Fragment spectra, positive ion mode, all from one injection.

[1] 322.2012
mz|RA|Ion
86.0970|0.02|C5H12N+
107.0859|0.02|C8H11+
120.0811|0.02|C8H10N+
124.0761|0.02|C7H10NO+
129.1025|0.03|
166.0872|0.02|C9H12NO2+
276.1258|0.02|
281.1398|0.02|
287.1371|0.03|
304.1205|0.03|
304.1561|0.06|
304.1916|0.06|C18H26NO3+ (loss of H2O)
305.1465|0.05|
322.2018|1.00|C18H28NO4+ precursor
Ion formula C18H28NO4+; adduct and structure open. Retention time: 4.0 min.
Possible structures for C18H27NO4 [M+H]+ (probability): CC12CCC3C(CCC(=O)C3(C)CCC(=O)O)C1CCC(=O)N2: 0.10; none of these: 0.90

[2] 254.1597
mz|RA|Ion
81.0705|0.03|
84.0450|0.05|
85.0654|0.12|C5H9O+
95.0861|0.02|
103.0757|0.51|C5H11O2+
107.0859|0.04|
117.0549|1.00|C5H9O3+
124.0758|0.04|
154.0863|0.22|C8H12NO2+
165.1124|0.02|
209.1288|0.06|
236.1280|0.03|
236.1641|0.16|
237.1334|0.10|C10H21O6+ (loss of NH3)
Ion formula C10H24NO6+; adduct and structure open. Likely class: Carboxylic acids and derivatives. Retention time: 3.8 min.

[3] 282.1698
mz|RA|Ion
93.0704|0.21|C7H9+
112.0761|0.16|C6H10NO+
121.0651|0.16|C8H9O+
123.0808|0.09|C8H11O+
124.0760|0.28|C7H10NO+
154.0865|0.10|C8H12NO2+
183.1019|0.08|C10H15O3+ (loss of C5H9NO)
204.1384|0.09|C13H18NO+ (loss of C2H6O3)
232.1331|0.17|C14H18NO2+ (loss of CH6O2)
250.1444|0.41|C14H20NO3+ (loss of CH4O)
264.1240|0.14|
264.1599|0.08|C15H22NO3+ (loss of H2O)
265.1461|0.12|
282.1708|1.00|C15H24NO4+ precursor
Ion formula C15H24NO4+; adduct and structure open. Retention time: 4.5 min.

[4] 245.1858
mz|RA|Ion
86.0970|1.00|C5H12N+
95.0496|0.02|
102.0554|0.04|C4H8NO2+
107.0859|0.03|
123.0805|0.02|
132.1021|0.06|C6H14NO2+
143.0858|0.02|
149.0962|0.02|
157.1016|0.02|
185.0966|0.02|
185.1318|0.02|
199.1264|0.03|
199.1810|0.02|
227.1189|0.16|
Likely formula C12H24N2O3 ([M+H]+, ion C12H25N2O3+). Likely class: Carboxylic acids and derivatives. Retention time: 3.7 min.

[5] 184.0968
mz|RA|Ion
96.0812|0.04|
110.0603|0.10|C6H8NO+ (loss of C3H6O2)
113.9637|0.05|
114.1280|0.07|
114.9658|0.04|
124.0758|1.00|C7H10NO+ (loss of C2H4O2)
125.0598|0.04|C7H9O2+ (loss of C2H5NO)
138.0913|0.27|C8H12NO+ (loss of CH2O2)
142.0861|0.04|C7H12NO2+ (loss of C2H2O)
152.0703|0.04|C8H10NO2+ (loss of CH4O)
156.1018|0.04|C8H14NO2+ (loss of CO)
166.0860|0.30|C9H12NO2+ (loss of H2O)
166.1225|0.09|
184.0969|0.58|C9H14NO3+ precursor
Ion formula C9H14NO3+; adduct and structure open. Retention time: 3.9 min.

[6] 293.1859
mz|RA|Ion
121.0651|0.17|C8H9O+
143.0855|0.18|C11H11+
147.0805|0.22|C10H11O+
161.0961|0.83|C11H13O+
173.0962|0.66|C12H13O+
189.0910|0.44|C12H13O2+
201.0909|0.36|C13H13O2+ (loss of C3H12N2O)
206.1173|0.16|C12H16NO2+ (loss of C4H9NO)
264.1594|0.27|C15H22NO3+ (loss of CH3N)
275.1381|0.37|
275.1758|0.31|C16H23N2O2+ (loss of H2O)
276.1238|0.18|
276.1597|0.21|C16H22NO3+ (loss of NH3)
293.1879|1.00|C16H25N2O3+ precursor
Ion formula probably C16H25N2O3+. Retention time: 3.9 min.

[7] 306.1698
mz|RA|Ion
96.0813|0.03|C6H10N+
150.0913|0.09|C9H12NO+
244.1696|0.03|C16H22NO+ (loss of CH2O3)
256.1331|0.03|C16H18NO2+ (loss of CH6O2)
260.1303|0.03|
260.1636|0.03|
262.1805|0.03|C16H24NO2+ (loss of CO2)
274.1092|0.03|
274.1446|0.09|C16H20NO3+ (loss of CH4O)
288.1250|0.04|
288.1606|0.09|C17H22NO3+ (loss of H2O)
288.1963|0.04|
289.1546|0.05|
306.1706|1.00|C17H24NO4+ precursor
Ion formula C17H24NO4+; adduct and structure open. Retention time: 3.5 min.
Possible structures (probability): stemoninoamide, CCC1C2C(CCCN3C(=O)CCC23)OC12C=C(C)C(=O)O2 as [M+H]+: 0.06; COC1CC=C2CCN3CCCC4(O)COC(=O)C=C4C23C1 as [M+H]+: 0.05; CCC1C2C(CCCN3C(=O)CCC23)OC12OC(=O)C(C)C2O as [M+H-H2O]+: 0.05; none of these: 0.84

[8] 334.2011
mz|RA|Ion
95.0861|0.02|C7H11+
97.0654|0.02|C6H9O+
107.0860|0.02|C8H11+
109.0653|0.02|C7H9O+
123.0808|0.02|C8H11O+
215.1280|0.03|C11H19O4+
264.1236|0.03|C14H18NO4+ (loss of C5H10)
293.1490|0.03|
302.1756|0.02|C18H24NO3+ (loss of CH4O)
316.1209|0.02|
316.1582|0.04|
316.1923|0.06|C19H26NO3+ (loss of H2O)
317.1482|0.02|
334.2016|1.00|C19H28NO4+ precursor
Ion formula C19H28NO4+; adduct and structure open. Retention time: 4.2 min.

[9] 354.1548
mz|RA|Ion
83.0498|0.59|C5H7O+
85.0654|0.14|C5H9O+
95.0496|0.08|C6H7O+
113.0600|1.00|C6H9O2+
136.0757|0.04|C8H10NO+
165.0548|0.04|
173.0809|0.72|C8H13O4+
182.0811|0.03|
291.1309|0.02|
301.1463|0.03|
309.1483|0.02|
319.1197|0.04|
336.1457|0.05|C17H22NO6+ (loss of H2O)
337.1395|0.07|
Ion formula C17H24NO7+; adduct and structure open. Retention time: 3.2 min.

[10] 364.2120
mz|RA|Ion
81.0706|0.02|C6H9+
83.0498|0.02|C5H7O+
96.0813|0.04|C6H10N+
107.0859|0.02|C8H11+
124.1122|0.04|C8H14N+
314.1760|0.02|C19H24NO3+ (loss of CH6O2)
323.1187|0.02|
332.1860|0.08|C19H26NO4+ (loss of CH4O)
346.1363|0.03|
346.1713|0.04|
346.2036|0.03|
347.1243|0.02|
347.1580|0.02|
364.2134|1.00|C20H30NO5+ precursor
Ion formula C20H30NO5+; adduct and structure open. Retention time: 3.2 min.

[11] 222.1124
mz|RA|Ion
105.0702|0.02|C8H9+
136.0755|0.02|C8H10NO+ (loss of C4H6O2)
148.0755|0.02|C9H10NO+ (loss of C3H6O2)
148.1121|0.02|C10H14N+ (loss of C2H2O3)
150.0914|0.02|C9H12NO+ (loss of C3H4O2)
162.0910|0.02|C10H12NO+ (loss of C2H4O2)
176.1063|0.07|
177.0904|0.05|
190.1218|0.03|
194.1175|0.35|C11H16NO2+ (loss of CO)
204.1002|0.07|
204.1382|0.20|
205.0862|0.05|C12H13O3+ (loss of NH3)
222.1123|1.00|C12H16NO3+ precursor
Ion formula C12H16NO3+; adduct and structure open. Retention time: 4.1 min.

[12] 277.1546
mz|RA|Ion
105.0702|0.03|
133.1005|0.03|
157.1011|0.03|
171.1172|0.03|
189.1266|0.03|
213.1274|0.03|
230.1042|0.03|
231.1386|0.04|
235.1681|0.03|
245.1285|1.00|C14H17N2O2+ (loss of CH4O)
259.1055|0.05|
259.1413|0.06|
260.1292|0.03|
277.1548|0.70|C15H21N2O3+ precursor
Ion formula probably C15H21N2O3+. Retention time: 3.8 min.
Possible structures for C15H20N2O3 [M+H]+ (probability): COC12ONC(c3ccccc3O)C1N1CCC2CC1: 0.17; none of these: 0.83

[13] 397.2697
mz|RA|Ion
95.0498|0.07|C6H7O+
105.0703|0.08|C8H9+
126.1280|0.14|C8H16N+
164.1435|0.09|C11H18N+
166.1226|0.16|C10H16NO+
182.1541|0.29|C11H20NO+
210.1492|0.12|C12H20NO2+
268.1692|0.15|
286.1797|0.17|
304.1904|0.13|C18H26NO3+ (loss of C3H11NO2)
343.2379|0.13|C21H31N2O2+ (loss of 3 H2O)
361.2488|0.40|C21H33N2O3+ (loss of 2 H2O)
379.2593|0.80|C21H35N2O4+ (loss of H2O)
397.2710|1.00|C21H37N2O5+ precursor
Likely formula C21H36N2O5 ([M+H]+, ion C21H37N2O5+). Retention time: 4.0 min.

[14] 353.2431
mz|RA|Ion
126.1279|0.14|C8H16N+
149.0962|0.16|C10H13O+
154.0862|0.18|C8H12NO2+
166.1227|0.66|C10H16NO+
167.1304|0.13|
200.1433|0.34|
214.1590|0.29|
232.1694|0.12|C15H22NO+
242.1537|0.43|C16H20NO+
260.1644|0.40|C16H22NO2+ (loss of C3H11NO2)
317.2221|0.45|C19H29N2O2+ (loss of 2 H2O)
335.1521|0.10|
335.2327|1.00|C19H31N2O3+ (loss of H2O)
353.2448|0.62|C19H33N2O4+ precursor
Ion formula C19H33N2O4+; adduct and structure open. Retention time: 4.3 min.

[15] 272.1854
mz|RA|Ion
85.0654|1.00|C5H9O+
107.0858|0.14|C8H11+
133.1013|0.18|
154.0863|0.72|C8H12NO2+
204.1231|0.35|C9H18NO4+ (loss of C5H8)
207.1376|0.18|C13H19O2+ (loss of CH7NO2)
219.1020|0.12|
225.1487|0.18|C13H21O3+ (loss of CH5NO)
236.1645|0.74|C14H22NO2+ (loss of 2 H2O)
237.1122|0.19|
243.1593|0.43|C13H23O4+ (loss of CH3N)
254.1750|0.69|C14H24NO3+ (loss of H2O)
255.1220|0.20|
272.1863|0.37|C14H26NO4+ precursor
Ion formula C14H26NO4+; adduct and structure open. Retention time: 3.6 min.

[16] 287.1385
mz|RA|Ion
163.0735|0.05|
183.1043|0.04|
198.0909|0.06|C13H12NO+ (loss of C3H7NO2)
198.1278|0.16|C14H16N+ (loss of C2H3NO3)
215.0890|0.08|
224.1070|0.17|C15H14NO+ (loss of CH5NO2)
226.1231|0.09|C15H16NO+ (loss of CH3NO2)
241.1327|0.06|
242.1172|0.11|C15H16NO2+ (loss of CH3NO)
243.1497|0.10|C15H19N2O+ (loss of CO2)
252.1021|0.13|C16H14NO2+ (loss of H2O + NH3)
269.1281|0.07|
270.1123|0.53|C16H16NO3+ (loss of NH3)
287.1386|1.00|C16H19N2O3+ precursor
Likely formula C16H18N2O3 ([M+H]+, ion C16H19N2O3+). Retention time: 4.2 min.

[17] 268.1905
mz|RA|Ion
79.0548|0.14|C6H7+
81.0704|0.36|C6H9+
85.0653|0.15|C5H9O+
95.0860|0.09|C7H11+
107.0858|0.32|C8H11+
112.0759|0.13|C6H10NO+
124.0758|0.47|C7H10NO+
125.0962|0.13|C8H13O+
154.0861|0.16|C8H12NO2+
162.1276|0.07|C11H16N+
168.1018|0.18|C9H14NO2+
218.1538|0.13|C14H20NO+ (loss of CH6O2)
236.1643|0.97|C14H22NO2+ (loss of CH4O)
268.1905|1.00|C15H26NO3+ precursor
Ion formula C15H26NO3+; adduct and structure open. Retention time: 4.6 min.

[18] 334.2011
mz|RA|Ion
86.0969|0.03|C5H12N+
95.0495|0.01|C6H7O+
99.0446|0.02|C5H7O2+
120.0810|0.01|C8H10N+
121.0649|0.01|C8H9O+
125.0600|0.01|C7H9O2+
157.1337|0.03|
281.1385|0.01|
293.1478|0.02|
316.1235|0.02|
316.1588|0.02|
316.1922|0.02|C19H26NO3+ (loss of H2O)
317.1482|0.01|
334.2014|1.00|C19H28NO4+ precursor
Ion formula C19H28NO4+; adduct and structure open. Retention time: 3.4 min.

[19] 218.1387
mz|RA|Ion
95.0860|0.11|C7H11+
97.0652|0.29|C6H9O+
113.0964|0.13|C7H13O+
115.0756|0.06|C6H11O2+
137.0963|0.02|
143.0703|0.04|C7H11O3+ (loss of C3H9NO)
155.1067|1.00|C9H15O2+ (loss of CH5NO2)
176.9722|0.02|
183.1019|0.01|
201.1121|0.11|C10H17O4+ (loss of NH3)
218.1363|0.01|
Ion formula C10H20NO4+; adduct and structure open. Retention time: 4.3 min.

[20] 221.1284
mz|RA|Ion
85.0112|0.06|
90.9770|0.05|
107.0859|0.06|C8H11+
119.0856|0.05|C9H11+
120.0810|0.07|C8H10N+
133.1012|0.05|
141.0732|0.07|
161.0961|0.10|C11H13O+ (loss of CH4N2O)
175.1096|0.05|
175.1248|0.07|
188.0937|0.05|
203.0735|0.21|
203.1182|1.00|C12H15N2O+ (loss of H2O)
221.1291|0.92|C12H17N2O2+ precursor
Ion formula C12H17N2O2+; adduct and structure open. Retention time: 3.0 min.
Possible structures for C12H16N2O2 [M+H]+ (probability): 4-(5,6,7,8-tetrahydro-1,8-naphthyridin-2-yl)butanoic acid, O=C(O)CCCc1ccc2c(n1)NCCC2: 0.18; none of these: 0.82

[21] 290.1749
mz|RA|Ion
85.0654|0.06|C5H9O+
99.0446|0.02|C5H7O2+
119.0856|0.04|C9H11+
137.0959|0.04|C9H13O+
207.1379|0.04|C13H19O2+ (loss of C4H5NO)
225.1487|0.03|C13H21O3+ (loss of C4H3N)
254.1751|0.03|
255.1217|0.03|
267.1174|0.03|
272.1303|0.03|
272.1646|0.06|C17H22NO2+ (loss of H2O)
272.1917|0.04|
273.1248|0.02|
290.1753|1.00|C17H24NO3+ precursor
Ion formula C17H24NO3+; adduct and structure open. Retention time: 3.1 min.

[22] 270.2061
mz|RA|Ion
107.0861|0.06|C8H11+
124.1122|0.06|C8H14N+
126.1279|0.08|C8H16N+
149.0961|0.15|
152.0704|0.11|
166.1229|0.07|C10H16NO+
229.1410|0.11|
234.1853|0.16|C15H24NO+ (loss of 2 H2O)
235.0958|0.06|
235.1333|0.06|
235.1691|0.05|C15H23O2+ (loss of H2O + NH3)
252.1233|0.05|
252.1958|1.00|C15H26NO2+ (loss of H2O)
270.2070|0.81|C15H28NO3+ precursor
Ion formula C15H28NO3+; adduct and structure open. Retention time: 4.5 min.

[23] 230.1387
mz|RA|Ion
81.0706|0.01|
91.0549|0.01|
95.0496|0.06|C6H7O+
107.0861|0.02|
109.0652|0.03|
113.0601|0.01|
125.0964|0.03|
137.0598|0.03|
152.1440|0.02|
153.0910|0.16|C9H13O2+ (loss of C2H7NO2)
155.0703|1.00|C8H11O3+ (loss of C3H9NO)
177.0910|0.02|
195.1016|0.06|C11H15O3+ (loss of H2O + NH3)
213.1121|0.04|C11H17O4+ (loss of NH3)
Ion formula C11H20NO4+; adduct and structure open. Retention time: 3.8 min.

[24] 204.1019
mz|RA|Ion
75.0447|0.19|C3H7O2+
84.0451|0.01|
88.0762|0.01|
106.0866|0.02|
111.0809|0.01|
123.1171|0.01|
126.0553|0.02|
127.0758|0.01|
130.0652|1.00|C9H8N+ (loss of C3H6O2)
138.0548|0.02|
158.0600|0.03|
160.0866|0.01|
173.0835|0.02|
204.1020|0.56|C12H14NO2+ precursor
Ion formula C12H14NO2+; adduct and structure open. Retention time: 4.4 min.

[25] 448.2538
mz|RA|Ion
87.0446|0.09|C4H7O2+
102.0553|0.28|C4H8NO2+
103.0395|0.09|C4H7O3+
110.0603|0.10|C6H8NO+
125.0597|0.07|C7H9O2+
146.0814|0.09|C6H12NO3+
154.0861|0.10|C8H12NO2+
172.0969|0.29|C8H14NO3+
190.1074|1.00|C8H16NO4+
208.1179|0.28|C8H18NO5+
394.2225|0.12|C21H32NO6+ (loss of 3 H2O)
412.2331|0.19|C21H34NO7+ (loss of 2 H2O)
430.2449|0.34|C21H36NO8+ (loss of H2O)
448.2586|0.39|C21H38NO9+ precursor
Formula only (level 4): ion C21H38NO9+; adduct uncertain. Retention time: 3.9 min.

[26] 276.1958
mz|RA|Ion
88.0762|0.02|C4H10NO+
99.0447|0.01|C5H7O2+
106.0866|0.03|C4H12NO2+
130.0416|0.02|C9H6O+•
139.0753|0.01|C8H11O2+
205.1229|0.01|C13H17O2+ (loss of C4H9N)
215.1281|0.02|
241.1078|0.02|
241.1434|0.01|
247.1309|0.02|
258.1135|0.01|
258.1859|0.02|C17H24NO+ (loss of H2O)
259.1135|0.01|
276.1962|1.00|C17H26NO2+ precursor
Ion formula C17H26NO2+; adduct and structure open. Retention time: 4.1 min.

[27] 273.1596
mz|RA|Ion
85.0654|0.03|
107.0862|0.03|
133.1015|0.04|
225.1025|0.05|C14H13N2O+ (loss of C2H8O)
226.1101|0.39|C14H14N2O+•
227.1199|0.07|
228.1031|0.03|
239.1181|0.03|
240.1257|0.46|C15H16N2O+•
245.1295|0.03|
255.1136|0.12|
255.1495|0.83|C16H19N2O+ (loss of H2O)
255.1718|0.03|
273.1606|1.00|C16H21N2O2+ precursor
Ion formula C16H21N2O2+; adduct and structure open. Retention time: 3.2 min.

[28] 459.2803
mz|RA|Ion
86.0971|0.03|
87.0446|0.08|C4H7O2+
89.0602|1.00|C4H9O2+ (piece *CCOCCO)
105.0703|0.02|
107.0707|0.02|
107.0858|0.01|
109.0651|0.02|
131.0704|0.02|
133.0860|0.62|
135.0811|0.02|
177.1122|0.11|C8H17O4+ (piece *CCOCCOCCOCCO)
388.1428|0.01|
441.1633|0.01|
459.2847|0.08|C20H43O11+ precursor
decaethylene glycol, OCCOCCOCCOCCOCCOCCOCCOCCOCCOCCO; C20H42O11, [M+H]+. No standard was run. Likely class: Organooxygen compounds. Retention time: 4.0 min.
Possible structures for C20H42O11 [M+H]+ (probability): decaethylene glycol, OCCOCCOCCOCCOCCOCCOCCOCCOCCOCCO: 0.90; none of these: 0.10

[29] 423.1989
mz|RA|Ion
81.0705|0.01|C6H9+
109.0651|0.01|C7H9O+
125.0600|0.01|
147.0806|0.01|
165.0907|0.01|
173.0965|0.01|
341.1772|0.01|
343.1881|0.06|C19H28NaO4+ (loss of CH4O4)
359.1517|0.01|
361.1987|0.15|C19H30NaO5+ (loss of CH2O3)
379.2128|0.01|
388.1419|0.01|
405.1902|0.25|C20H30NaO7+ (loss of H2O)
423.2002|1.00|C20H32NaO8+ precursor
Likely formula C20H32O8 ([M+Na]+, ion C20H32NaO8+). Retention time: 4.5 min.
Possible structures for C20H32O8 [M+Na]+ (probability): CC(=O)C1CC(O)C2C(O)C1(CC1OC(=O)C(C)(C)C1(O)CCO)CC2(C)O: 0.08; CC1CCC2(O)C3(C)CC(=O)OC2(C1O)C1(O)C(C)C(O)(C(C)C)C(O)C31O: 0.04; none of these: 0.88

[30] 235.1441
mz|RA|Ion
86.0970|0.23|C5H12N+
105.0703|0.03|
111.0444|0.04|
119.0858|0.04|
133.1013|0.03|
147.1167|0.04|
160.0995|0.03|
175.1096|0.04|
175.1252|0.03|
188.0945|0.04|
189.1263|0.04|
203.1180|1.00|C12H15N2O+ (loss of CH4O)
217.1360|0.03|
235.1454|0.48|C13H19N2O2+ precursor
Ion formula C13H19N2O2+; adduct and structure open. Retention time: 3.8 min.

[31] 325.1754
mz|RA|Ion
124.0761|0.03|C7H10NO+
209.1174|0.05|C12H17O3+
234.1132|0.02|C13H16NO3+ (loss of C3H9NO2)
237.1120|0.04|C13H17O4+ (loss of C3H8N2O)
251.1391|0.25|C13H19N2O3+ (loss of C3H6O2)
266.1624|0.22|C14H22N2O3+•
279.1357|0.02|
295.1286|0.02|C14H19N2O5+ (loss of C2H6)
307.1280|0.05|
307.1638|0.02|
308.1152|0.02|
308.1537|0.02|
310.1522|0.18|C15H22N2O5+•
325.1768|1.00|C16H25N2O5+ precursor
Ion formula probably C16H25N2O5+. Retention time: 3.5 min.

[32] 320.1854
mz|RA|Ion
97.0652|0.02|C6H9O+
119.0858|0.02|C9H11+
123.0807|0.02|C8H11O+
124.0755|0.02|C7H10NO+
145.1012|0.02|
152.0709|0.02|C8H10NO2+
267.1227|0.02|
274.1475|0.02|
274.1819|0.02|
279.1234|0.02|
302.1419|0.05|
302.1752|0.06|C18H24NO3+ (loss of H2O)
303.1316|0.02|
320.1856|1.00|C18H26NO4+ precursor
Ion formula C18H26NO4+; adduct and structure open. Retention time: 3.9 min.

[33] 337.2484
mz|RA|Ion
76.0763|0.01|
107.0859|0.01|C8H11+
109.1014|0.01|
150.1277|0.03|C10H16N+
168.1382|0.28|C10H18NO+
194.1539|0.02|C12H20NO+
202.1590|0.02|C14H20N+
216.1750|0.01|
220.1694|0.02|C14H22NO+
244.1697|0.03|C16H22NO+ (loss of C3H11NO2)
319.1267|0.02|
319.1623|0.01|
319.2379|0.30|C19H31N2O2+ (loss of H2O)
337.2486|1.00|C19H33N2O3+ precursor
Ion formula C19H33N2O3+; adduct and structure open. Retention time: 3.5 min.

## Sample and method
Source given for the study: environmental samples
Acquired on: Q Exactive
Preparation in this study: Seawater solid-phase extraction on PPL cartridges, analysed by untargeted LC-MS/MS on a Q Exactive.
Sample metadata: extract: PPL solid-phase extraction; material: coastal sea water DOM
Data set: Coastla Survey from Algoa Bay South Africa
